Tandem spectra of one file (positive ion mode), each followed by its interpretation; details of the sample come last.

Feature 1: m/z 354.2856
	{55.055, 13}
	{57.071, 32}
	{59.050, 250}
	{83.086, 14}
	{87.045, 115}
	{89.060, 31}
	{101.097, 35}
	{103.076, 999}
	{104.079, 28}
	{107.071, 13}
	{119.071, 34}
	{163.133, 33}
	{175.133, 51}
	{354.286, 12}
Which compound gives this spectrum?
Likely formula C17H36O6 ([M+NH4]+, ion C17H40NO6+). Likely class: Organooxygen compounds. Estimated probability 0.95. Eluted at 5.4 min.
Peaks:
354.286 precursor
175.133 C9H19O3+
103.076 C5H11O2+
87.045 C4H7O2+
59.050 C3H7O+
Ranked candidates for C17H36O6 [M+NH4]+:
CCCCOCCOCCOCOCCOCCOCCCC: 42%
something else: 58%

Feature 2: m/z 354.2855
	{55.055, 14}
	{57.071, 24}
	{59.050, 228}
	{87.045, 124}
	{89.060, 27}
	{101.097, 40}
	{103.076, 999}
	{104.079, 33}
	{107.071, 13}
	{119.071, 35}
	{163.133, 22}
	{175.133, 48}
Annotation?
Likely formula C17H36O6 ([M+NH4]+, ion C17H40NO6+). Likely class: Organooxygen compounds. Estimated probability 0.95. Eluted at 5.5 min.
Peaks:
175.133 C9H19O3+
103.076 C5H11O2+
87.045 C4H7O2+
59.050 C3H7O+
Ranked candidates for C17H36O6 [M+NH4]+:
CCCCOCCOCCOCOCCOCCOCCCC: 42%
something else: 58%

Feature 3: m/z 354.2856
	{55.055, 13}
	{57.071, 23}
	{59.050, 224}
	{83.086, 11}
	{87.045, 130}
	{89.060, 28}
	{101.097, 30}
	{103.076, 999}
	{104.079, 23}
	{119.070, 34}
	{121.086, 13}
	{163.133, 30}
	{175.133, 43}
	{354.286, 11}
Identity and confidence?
Likely formula C17H36O6 ([M+NH4]+, ion C17H40NO6+). Estimated probability 0.95. Eluted at 5.7 min.
Peaks:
354.286 precursor
175.133 C9H19O3+
103.076 C5H11O2+
87.045 C4H7O2+
59.050 C3H7O+
Ranked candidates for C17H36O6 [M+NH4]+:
CCCCOCCOCCOCOCCOCCOCCCC: 42%
something else: 58%

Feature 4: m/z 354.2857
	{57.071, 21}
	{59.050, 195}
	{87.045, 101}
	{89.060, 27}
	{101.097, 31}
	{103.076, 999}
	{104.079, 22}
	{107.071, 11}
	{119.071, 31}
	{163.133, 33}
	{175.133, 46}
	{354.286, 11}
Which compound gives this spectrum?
Likely formula C17H36O6 ([M+NH4]+, ion C17H40NO6+). Likely class: Organooxygen compounds. Estimated probability 0.95. Eluted at 5.8 min.
Peaks:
354.286 precursor
175.133 C9H19O3+
103.076 C5H11O2+
87.045 C4H7O2+
59.050 C3H7O+
Ranked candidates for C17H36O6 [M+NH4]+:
CCCCOCCOCCOCOCCOCCOCCCC: 42%
something else: 58%

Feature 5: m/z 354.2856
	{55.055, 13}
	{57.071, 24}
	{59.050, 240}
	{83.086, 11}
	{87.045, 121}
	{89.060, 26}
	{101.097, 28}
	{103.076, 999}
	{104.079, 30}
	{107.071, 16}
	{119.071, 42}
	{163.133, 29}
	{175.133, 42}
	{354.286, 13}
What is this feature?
Likely formula C17H36O6 ([M+NH4]+, ion C17H40NO6+). Likely class: Organooxygen compounds. Estimated probability 0.95. Eluted at 6.1 min.
Peaks:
354.286 precursor
175.133 C9H19O3+
119.071 C5H11O3+
103.076 C5H11O2+
87.045 C4H7O2+
59.050 C3H7O+
Ranked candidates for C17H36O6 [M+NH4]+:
CCCCOCCOCCOCOCCOCCOCCCC: 42%
something else: 58%

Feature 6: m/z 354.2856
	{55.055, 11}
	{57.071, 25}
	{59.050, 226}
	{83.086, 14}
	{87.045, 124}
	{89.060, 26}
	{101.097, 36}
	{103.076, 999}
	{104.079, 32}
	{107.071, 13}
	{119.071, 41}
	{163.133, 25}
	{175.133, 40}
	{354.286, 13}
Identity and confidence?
Likely formula C17H36O6 ([M+NH4]+, ion C17H40NO6+). Estimated probability 0.95. Eluted at 6.2 min.
Peaks:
354.286 precursor
119.071 C5H11O3+
103.076 C5H11O2+
87.045 C4H7O2+
59.050 C3H7O+
Ranked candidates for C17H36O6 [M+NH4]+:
CCCCOCCOCCOCOCCOCCOCCCC: 42%
something else: 58%

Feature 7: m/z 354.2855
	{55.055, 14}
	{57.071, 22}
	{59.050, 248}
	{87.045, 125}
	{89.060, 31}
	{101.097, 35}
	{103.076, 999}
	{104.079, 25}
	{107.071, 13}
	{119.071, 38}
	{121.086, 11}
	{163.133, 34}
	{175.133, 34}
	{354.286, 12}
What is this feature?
Likely formula C17H36O6 ([M+NH4]+, ion C17H40NO6+). Likely class: Organooxygen compounds. Estimated probability 0.95. Eluted at 6.4 min.
Peaks:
354.286 precursor
103.076 C5H11O2+
87.045 C4H7O2+
59.050 C3H7O+
Ranked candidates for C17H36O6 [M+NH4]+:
CCCCOCCOCCOCOCCOCCOCCCC: 42%
something else: 58%

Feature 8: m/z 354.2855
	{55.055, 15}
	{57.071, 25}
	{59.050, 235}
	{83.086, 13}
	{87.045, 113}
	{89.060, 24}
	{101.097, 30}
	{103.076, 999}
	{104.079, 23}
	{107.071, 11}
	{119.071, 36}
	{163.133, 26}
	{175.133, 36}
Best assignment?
Likely formula C17H36O6 ([M+NH4]+, ion C17H40NO6+). Likely class: Organooxygen compounds. Estimated probability 0.95. Eluted at 6.5 min.
Peaks:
103.076 C5H11O2+
87.045 C4H7O2+
59.050 C3H7O+
Ranked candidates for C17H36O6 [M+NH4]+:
CCCCOCCOCCOCOCCOCCOCCCC: 42%
something else: 58%

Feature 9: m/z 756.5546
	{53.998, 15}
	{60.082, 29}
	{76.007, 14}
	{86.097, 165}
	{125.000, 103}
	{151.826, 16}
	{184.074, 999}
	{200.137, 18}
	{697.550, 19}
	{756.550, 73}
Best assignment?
Lipid: PC 34:3 (C42H78NO8P, [M+H]+). Eluted at 6.5 min.
Peaks:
756.550 precursor
184.074 C5H15NO4P+
125.000 C2H6O4P+
86.097 C5H12N+

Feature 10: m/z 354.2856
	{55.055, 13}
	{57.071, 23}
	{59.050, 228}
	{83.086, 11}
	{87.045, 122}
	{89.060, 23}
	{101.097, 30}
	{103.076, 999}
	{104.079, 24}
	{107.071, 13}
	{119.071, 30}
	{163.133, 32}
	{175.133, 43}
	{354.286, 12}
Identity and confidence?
Likely formula C17H36O6 ([M+NH4]+, ion C17H40NO6+). Likely class: Organooxygen compounds. Estimated probability 0.95. Eluted at 6.6 min.
Peaks:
354.286 precursor
175.133 C9H19O3+
103.076 C5H11O2+
87.045 C4H7O2+
59.050 C3H7O+
Ranked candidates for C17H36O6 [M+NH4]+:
CCCCOCCOCCOCOCCOCCOCCCC: 42%
something else: 58%

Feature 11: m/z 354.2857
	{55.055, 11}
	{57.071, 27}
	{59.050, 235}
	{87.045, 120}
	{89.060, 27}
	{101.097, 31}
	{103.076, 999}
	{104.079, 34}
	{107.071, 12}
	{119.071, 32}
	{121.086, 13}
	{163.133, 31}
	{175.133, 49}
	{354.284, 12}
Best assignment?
Likely formula C17H36O6 ([M+NH4]+, ion C17H40NO6+). Likely class: Organooxygen compounds. Estimated probability 0.95. Eluted at 6.8 min.
Peaks:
354.284 precursor
175.133 C9H19O3+
103.076 C5H11O2+
87.045 C4H7O2+
59.050 C3H7O+
Ranked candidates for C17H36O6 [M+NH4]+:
CCCCOCCOCCOCOCCOCCOCCCC: 42%
something else: 58%

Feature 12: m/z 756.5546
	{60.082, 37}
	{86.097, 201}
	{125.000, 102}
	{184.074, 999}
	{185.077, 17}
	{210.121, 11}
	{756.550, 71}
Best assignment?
phosphatidylcholine; PC 34:3; C42H78NO8P; [M+H]+. Sum composition; the individual chains are not resolved. Eluted at 6.8 min.
Peaks:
756.550 precursor
184.074 C5H15NO4P+
125.000 C2H6O4P+
86.097 C5H12N+

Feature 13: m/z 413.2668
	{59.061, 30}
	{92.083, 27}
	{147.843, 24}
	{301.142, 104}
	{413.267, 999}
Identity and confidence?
Likely formula C24H38O4 ([M+Na]+, ion C24H38NaO4+). Likely class: Benzene and substituted derivatives. Estimated probability 0.91. Eluted at 6.9 min.
Peaks:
413.267 precursor
301.142 C16H22NaO4+
Ranked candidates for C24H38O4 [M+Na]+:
Dioctyl Phthalate, CCCCCCCCOC(=O)c1ccccc1C(=O)OCCCCCCCC: 40%
Diisooctyl phthalate, CC(C)CCCCCOC(=O)c1ccccc1C(=O)OCCCCCC(C)C: 9%
CCCCCCC(C)OC(=O)c1ccccc1C(=O)OC(C)CCCCCC: 4%
something else: 47%

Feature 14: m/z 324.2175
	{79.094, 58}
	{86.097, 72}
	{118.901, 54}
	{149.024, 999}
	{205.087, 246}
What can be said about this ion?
Composition C18H30NO4+; not identified further. Likely class: Benzene and substituted derivatives. Estimated probability 0.97. Eluted at 6.9 min.
Peaks:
149.024 C8H5O3+

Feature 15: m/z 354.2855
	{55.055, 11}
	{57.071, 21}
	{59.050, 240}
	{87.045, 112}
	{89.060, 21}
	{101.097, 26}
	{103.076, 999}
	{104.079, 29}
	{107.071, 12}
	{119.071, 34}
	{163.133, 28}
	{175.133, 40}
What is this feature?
Likely formula C17H36O6 ([M+NH4]+, ion C17H40NO6+). Likely class: Organooxygen compounds. Estimated probability 0.95. Eluted at 6.9 min.
Peaks:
175.133 C9H19O3+
103.076 C5H11O2+
87.045 C4H7O2+
59.050 C3H7O+
Ranked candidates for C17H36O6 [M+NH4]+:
CCCCOCCOCCOCOCCOCCOCCCC: 42%
something else: 58%

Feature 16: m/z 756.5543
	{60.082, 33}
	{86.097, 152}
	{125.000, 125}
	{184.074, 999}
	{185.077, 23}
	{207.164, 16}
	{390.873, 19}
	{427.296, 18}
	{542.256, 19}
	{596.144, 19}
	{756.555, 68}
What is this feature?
Lipid: PC 34:3 (C42H78NO8P, [M+H]+). Eluted at 6.9 min.
Peaks:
756.555 precursor
184.074 C5H15NO4P+
125.000 C2H6O4P+
86.097 C5H12N+

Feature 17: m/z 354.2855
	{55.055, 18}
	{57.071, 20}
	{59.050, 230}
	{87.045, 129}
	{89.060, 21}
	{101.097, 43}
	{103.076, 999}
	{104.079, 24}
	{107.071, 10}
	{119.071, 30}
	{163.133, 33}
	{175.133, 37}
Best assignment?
Likely formula C17H36O6 ([M+NH4]+, ion C17H40NO6+). Estimated probability 0.95. Eluted at 7.1 min.
Peaks:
103.076 C5H11O2+
101.097 C6H13O+
87.045 C4H7O2+
59.050 C3H7O+
Ranked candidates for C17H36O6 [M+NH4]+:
CCCCOCCOCCOCOCCOCCOCCCC: 42%
something else: 58%

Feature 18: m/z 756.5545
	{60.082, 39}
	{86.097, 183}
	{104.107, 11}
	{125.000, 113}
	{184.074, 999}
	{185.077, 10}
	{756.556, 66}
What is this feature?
Lipid: PC 34:3 (C42H78NO8P, [M+H]+). Sum composition; the individual chains are not resolved. Eluted at 7.1 min.
Peaks:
756.556 precursor
184.074 C5H15NO4P+
125.000 C2H6O4P+
86.097 C5H12N+

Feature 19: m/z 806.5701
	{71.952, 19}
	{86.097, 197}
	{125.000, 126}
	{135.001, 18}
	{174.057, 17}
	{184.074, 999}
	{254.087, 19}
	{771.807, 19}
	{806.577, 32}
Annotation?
Lipid: PC 38:6 (C46H80NO8P, [M+H]+). Eluted at 7.1 min.
Peaks:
806.577 precursor
184.074 C5H15NO4P+
125.000 C2H6O4P+
86.097 C5H12N+

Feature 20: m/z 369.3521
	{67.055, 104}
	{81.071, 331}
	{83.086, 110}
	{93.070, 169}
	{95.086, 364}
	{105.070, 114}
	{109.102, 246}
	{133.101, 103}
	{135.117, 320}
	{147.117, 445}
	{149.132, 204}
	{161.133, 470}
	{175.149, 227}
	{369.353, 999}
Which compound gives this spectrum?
Composition C27H45+; not identified further. Likely class: Steroids and steroid derivatives. Estimated probability 1.00. Eluted at 7.2 min.
Peaks:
369.353 precursor
175.149 C13H19+
161.133 C12H17+
149.132 C11H17+
147.117 C11H15+
135.117 C10H15+
133.101 C10H13+
109.102 C8H13+
105.070 C8H9+
95.086 C7H11+
93.070 C7H9+
83.086 C6H11+
81.071 C6H9+
67.055 C5H7+

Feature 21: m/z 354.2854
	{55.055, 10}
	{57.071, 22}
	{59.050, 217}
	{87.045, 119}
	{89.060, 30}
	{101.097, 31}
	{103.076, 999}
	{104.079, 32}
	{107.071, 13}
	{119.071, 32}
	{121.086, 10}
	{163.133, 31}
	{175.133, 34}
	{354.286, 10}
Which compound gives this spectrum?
Likely formula C17H36O6 ([M+NH4]+, ion C17H40NO6+). Estimated probability 0.95. Eluted at 7.2 min.
Peaks:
354.286 precursor
103.076 C5H11O2+
87.045 C4H7O2+
59.050 C3H7O+
Ranked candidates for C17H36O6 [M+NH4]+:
CCCCOCCOCCOCOCCOCCOCCCC: 42%
something else: 58%

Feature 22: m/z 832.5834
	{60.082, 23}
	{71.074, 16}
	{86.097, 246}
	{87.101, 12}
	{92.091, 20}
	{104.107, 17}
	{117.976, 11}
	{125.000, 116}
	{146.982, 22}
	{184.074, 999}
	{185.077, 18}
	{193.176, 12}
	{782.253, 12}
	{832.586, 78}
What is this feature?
[M+H]+ of PC 40:7, C48H82NO8P. Estimated probability 0.92. Eluted at 7.3 min.
Peaks:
832.586 precursor
184.074 C5H15NO4P+
125.000 C2H6O4P+
86.097 C5H12N+

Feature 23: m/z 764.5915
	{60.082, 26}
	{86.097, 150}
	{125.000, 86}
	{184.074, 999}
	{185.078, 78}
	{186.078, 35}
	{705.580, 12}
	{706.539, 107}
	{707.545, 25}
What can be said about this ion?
Not annotated. Eluted at 7.4 min.

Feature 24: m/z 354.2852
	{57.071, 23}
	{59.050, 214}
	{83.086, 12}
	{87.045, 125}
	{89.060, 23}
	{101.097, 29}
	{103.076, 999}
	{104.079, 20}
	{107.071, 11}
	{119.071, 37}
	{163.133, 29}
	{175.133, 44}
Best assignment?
Likely formula C17H36O6 ([M+NH4]+, ion C17H40NO6+). Likely class: Organooxygen compounds. Estimated probability 0.95. Eluted at 7.4 min.
Peaks:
175.133 C9H19O3+
103.076 C5H11O2+
87.045 C4H7O2+
59.050 C3H7O+
Ranked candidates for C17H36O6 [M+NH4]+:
CCCCOCCOCCOCOCCOCCOCCCC: 42%
something else: 58%

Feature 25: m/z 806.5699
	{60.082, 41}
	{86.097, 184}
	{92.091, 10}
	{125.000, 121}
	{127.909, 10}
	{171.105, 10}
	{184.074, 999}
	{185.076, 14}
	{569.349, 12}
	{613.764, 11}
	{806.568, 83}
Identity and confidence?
phosphatidylcholine; PC 38:6; C46H80NO8P; [M+H]+. Only the total of carbons and double bonds is known. Eluted at 7.4 min.
Peaks:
806.568 precursor
184.074 C5H15NO4P+
125.000 C2H6O4P+
86.097 C5H12N+
60.082 C3H10N+

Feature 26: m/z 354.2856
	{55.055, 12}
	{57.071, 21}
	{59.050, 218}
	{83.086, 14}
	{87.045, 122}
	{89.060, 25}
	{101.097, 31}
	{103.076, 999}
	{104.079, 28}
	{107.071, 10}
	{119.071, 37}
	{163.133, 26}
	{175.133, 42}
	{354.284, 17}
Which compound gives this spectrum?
Likely formula C17H36O6 ([M+NH4]+, ion C17H40NO6+). Likely class: Organooxygen compounds. Estimated probability 0.95. Eluted at 7.5 min.
Peaks:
354.284 precursor
175.133 C9H19O3+
103.076 C5H11O2+
87.045 C4H7O2+
59.050 C3H7O+
Ranked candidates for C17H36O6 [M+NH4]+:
CCCCOCCOCCOCOCCOCCOCCCC: 42%
something else: 58%

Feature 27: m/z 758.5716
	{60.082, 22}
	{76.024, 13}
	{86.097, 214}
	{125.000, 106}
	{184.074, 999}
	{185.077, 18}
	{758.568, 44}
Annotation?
PC 34:2, C42H80NO8P, [M+H]+; phosphatidylcholine by its class-specific fragments. Eluted at 7.7 min.
Peaks:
758.568 precursor
184.074 C5H15NO4P+
125.000 C2H6O4P+
86.097 C5H12N+

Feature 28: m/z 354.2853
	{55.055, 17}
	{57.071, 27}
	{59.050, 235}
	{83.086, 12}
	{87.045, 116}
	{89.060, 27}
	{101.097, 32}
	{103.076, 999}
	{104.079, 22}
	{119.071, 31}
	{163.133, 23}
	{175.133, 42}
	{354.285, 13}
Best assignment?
Likely formula C17H36O6 ([M+NH4]+, ion C17H40NO6+). Likely class: Organooxygen compounds. Estimated probability 0.95. Eluted at 7.7 min.
Peaks:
354.285 precursor
175.133 C9H19O3+
103.076 C5H11O2+
87.045 C4H7O2+
59.050 C3H7O+
Ranked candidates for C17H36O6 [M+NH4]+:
CCCCOCCOCCOCOCCOCCOCCCC: 42%
something else: 58%

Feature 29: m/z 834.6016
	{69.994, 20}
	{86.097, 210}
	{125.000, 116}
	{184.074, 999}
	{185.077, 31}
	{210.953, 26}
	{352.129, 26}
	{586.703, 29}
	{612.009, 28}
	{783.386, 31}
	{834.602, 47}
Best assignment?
Level 3: PC 40:6 | C48H84NO8P | [M+H]+. Sum composition; the individual chains are not resolved. Eluted at 7.7 min.
Peaks:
834.602 precursor
184.074 C5H15NO4P+
125.000 C2H6O4P+
86.097 C5H12N+

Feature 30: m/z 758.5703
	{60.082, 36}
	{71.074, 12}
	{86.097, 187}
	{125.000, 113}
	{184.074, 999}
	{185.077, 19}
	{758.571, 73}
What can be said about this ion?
[M+H]+ of PC 34:2, C42H80NO8P (rule-based lipid annotation). Eluted at 7.8 min.
Peaks:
758.571 precursor
184.074 C5H15NO4P+
125.000 C2H6O4P+
86.097 C5H12N+

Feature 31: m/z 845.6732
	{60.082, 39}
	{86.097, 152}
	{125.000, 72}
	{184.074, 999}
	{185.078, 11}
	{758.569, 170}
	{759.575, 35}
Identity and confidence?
No confident match or formula. Eluted at 7.9 min.

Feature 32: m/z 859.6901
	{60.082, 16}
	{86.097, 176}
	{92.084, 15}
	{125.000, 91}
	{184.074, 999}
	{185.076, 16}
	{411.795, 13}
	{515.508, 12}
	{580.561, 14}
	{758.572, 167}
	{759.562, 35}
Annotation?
No confident match or formula. Eluted at 7.9 min.

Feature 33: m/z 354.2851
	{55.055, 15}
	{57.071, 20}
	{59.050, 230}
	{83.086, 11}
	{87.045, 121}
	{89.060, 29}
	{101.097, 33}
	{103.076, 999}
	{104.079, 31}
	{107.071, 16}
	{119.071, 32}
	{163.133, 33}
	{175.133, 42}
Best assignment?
Likely formula C17H36O6 ([M+NH4]+, ion C17H40NO6+). Likely class: Organooxygen compounds. Estimated probability 0.95. Eluted at 8.0 min.
Peaks:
175.133 C9H19O3+
103.076 C5H11O2+
87.045 C4H7O2+
59.050 C3H7O+
Ranked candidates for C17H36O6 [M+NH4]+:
CCCCOCCOCCOCOCCOCCOCCCC: 42%
something else: 58%

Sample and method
Sample origin: Homo sapiens
Study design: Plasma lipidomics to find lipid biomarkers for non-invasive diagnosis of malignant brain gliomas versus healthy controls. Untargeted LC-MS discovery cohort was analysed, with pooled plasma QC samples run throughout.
Run details: method: positive mode (ESI+); material: plasma; extract: chloroform/methanol (2:1)
Title: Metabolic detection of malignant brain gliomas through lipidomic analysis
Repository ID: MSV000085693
